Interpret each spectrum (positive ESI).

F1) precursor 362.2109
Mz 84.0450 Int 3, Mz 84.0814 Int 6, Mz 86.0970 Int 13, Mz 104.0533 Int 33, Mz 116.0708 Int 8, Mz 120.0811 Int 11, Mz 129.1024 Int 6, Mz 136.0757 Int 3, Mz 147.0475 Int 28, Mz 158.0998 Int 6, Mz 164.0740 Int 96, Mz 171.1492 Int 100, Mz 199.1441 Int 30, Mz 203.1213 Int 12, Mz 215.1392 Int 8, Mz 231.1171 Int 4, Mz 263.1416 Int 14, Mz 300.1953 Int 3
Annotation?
Ion C16H32N3O4S+, likely [M+H]+ of C16H31N3O4S; structure open. RT = 4.3 min.
Assigned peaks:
263.1416: C11H23N2O3S+ loss of C5H9NO
215.1392: C10H19N2O3+ loss of C6H13NOS
203.1213: C9H19N2OS+ loss of C7H13NO3
199.1441: C10H19N2O2+ loss of C6H13NO2S
171.1492: C9H19N2O+ loss of C7H13NO3S
164.0740: C6H14NO2S+ loss of C10H18N2O2
158.0998: C8H16NS+
147.0475: C6H11O2S+
129.1024: C6H13N2O+
120.0811: C8H10N+
116.0708: C5H10NO2+
104.0533: C4H10NS+
86.0970: C5H12N+
84.0814: C5H10N+

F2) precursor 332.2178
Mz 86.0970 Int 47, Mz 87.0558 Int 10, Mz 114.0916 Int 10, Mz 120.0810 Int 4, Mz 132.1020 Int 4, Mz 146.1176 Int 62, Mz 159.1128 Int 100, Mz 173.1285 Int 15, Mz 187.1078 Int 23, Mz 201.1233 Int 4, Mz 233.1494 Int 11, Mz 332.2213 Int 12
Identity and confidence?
Ion C15H30N3O5+, likely [M+H]+ of C15H29N3O5; structure open. RT = 4.4 min.
Assigned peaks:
332.2213: precursor
233.1494: C10H21N2O4+ loss of C5H9NO
187.1078: C8H15N2O3+ loss of C7H15NO2
173.1285: C8H17N2O2+ loss of C7H13NO3
159.1128: C7H15N2O2+ loss of C8H15NO3
146.1176: C7H16NO2+ loss of C8H14N2O3
114.0916: C6H12NO+
87.0558: C3H7N2O+
86.0970: C5H12N+

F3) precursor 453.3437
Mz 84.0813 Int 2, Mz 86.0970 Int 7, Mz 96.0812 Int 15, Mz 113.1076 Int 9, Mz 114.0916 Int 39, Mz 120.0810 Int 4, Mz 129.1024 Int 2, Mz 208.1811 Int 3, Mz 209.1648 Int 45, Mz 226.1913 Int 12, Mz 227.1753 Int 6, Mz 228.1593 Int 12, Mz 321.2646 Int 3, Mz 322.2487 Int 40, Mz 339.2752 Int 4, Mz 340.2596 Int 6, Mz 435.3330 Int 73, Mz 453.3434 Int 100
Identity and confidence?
The ion is C24H45N4O4+. RT = 4.3 min.
Assigned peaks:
453.3434: precursor
435.3330: C24H43N4O3+ loss of H2O
340.2596: C18H34N3O3+ loss of C6H11NO
339.2752: C18H35N4O2+ loss of C6H10O2
322.2487: C18H32N3O2+ loss of C6H13NO2
228.1593: C12H22NO3+
227.1753: C12H23N2O2+
226.1913: C12H24N3O+
209.1648: C12H21N2O+
120.0810: C8H10N+
114.0916: C6H12NO+
113.1076: C6H13N2+
96.0812: C6H10N+
86.0970: C5H12N+

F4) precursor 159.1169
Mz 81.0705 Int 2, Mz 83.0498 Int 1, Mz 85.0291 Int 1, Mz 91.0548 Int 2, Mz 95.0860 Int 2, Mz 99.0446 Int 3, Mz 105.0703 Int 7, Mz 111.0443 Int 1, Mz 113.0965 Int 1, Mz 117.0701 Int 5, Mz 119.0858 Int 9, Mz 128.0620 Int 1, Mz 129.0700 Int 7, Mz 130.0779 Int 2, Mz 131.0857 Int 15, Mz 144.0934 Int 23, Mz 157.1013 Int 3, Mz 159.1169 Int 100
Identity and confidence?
The ion is C12H15+. RT = 4.3 min.
Assigned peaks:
159.1169: precursor
144.0934: C11H12+•
129.0700: C10H9+ loss of C2H6
119.0858: C9H11+ loss of C3H4
117.0701: C9H9+ loss of C3H6
105.0703: C8H9+ loss of C4H6
95.0860: C7H11+ loss of C5H4
91.0548: C7H7+ loss of C5H8
81.0705: C6H9+ loss of C6H6

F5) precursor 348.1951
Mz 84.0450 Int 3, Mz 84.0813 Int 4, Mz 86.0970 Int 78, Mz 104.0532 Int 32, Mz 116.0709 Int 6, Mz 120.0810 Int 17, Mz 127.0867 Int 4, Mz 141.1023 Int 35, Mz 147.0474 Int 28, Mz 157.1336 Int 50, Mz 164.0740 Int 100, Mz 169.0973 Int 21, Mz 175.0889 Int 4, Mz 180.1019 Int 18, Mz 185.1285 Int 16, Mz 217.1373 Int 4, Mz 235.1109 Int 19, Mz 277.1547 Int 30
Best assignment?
Ion C15H30N3O4S+, likely [M+H]+ of C15H29N3O4S; structure open. RT = 4.4 min.
Assigned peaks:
235.1109: C9H19N2O3S+ loss of C6H11NO
185.1285: C9H17N2O2+ loss of C6H13NO2S
180.1019: C10H14NO2+ loss of C5H16N2O2S
169.0973: C8H13N2O2+ loss of C7H17NO2S
164.0740: C6H14NO2S+ loss of C9H16N2O2
157.1336: C8H17N2O+ loss of C7H13NO3S
147.0474: C6H11O2S+
141.1023: C7H13N2O+
120.0810: C8H10N+
116.0709: C5H10NO2+
104.0532: C4H10NS+
86.0970: C5H12N+

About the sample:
Source given for the study: environmental samples
Acquired on: Q Exactive
Study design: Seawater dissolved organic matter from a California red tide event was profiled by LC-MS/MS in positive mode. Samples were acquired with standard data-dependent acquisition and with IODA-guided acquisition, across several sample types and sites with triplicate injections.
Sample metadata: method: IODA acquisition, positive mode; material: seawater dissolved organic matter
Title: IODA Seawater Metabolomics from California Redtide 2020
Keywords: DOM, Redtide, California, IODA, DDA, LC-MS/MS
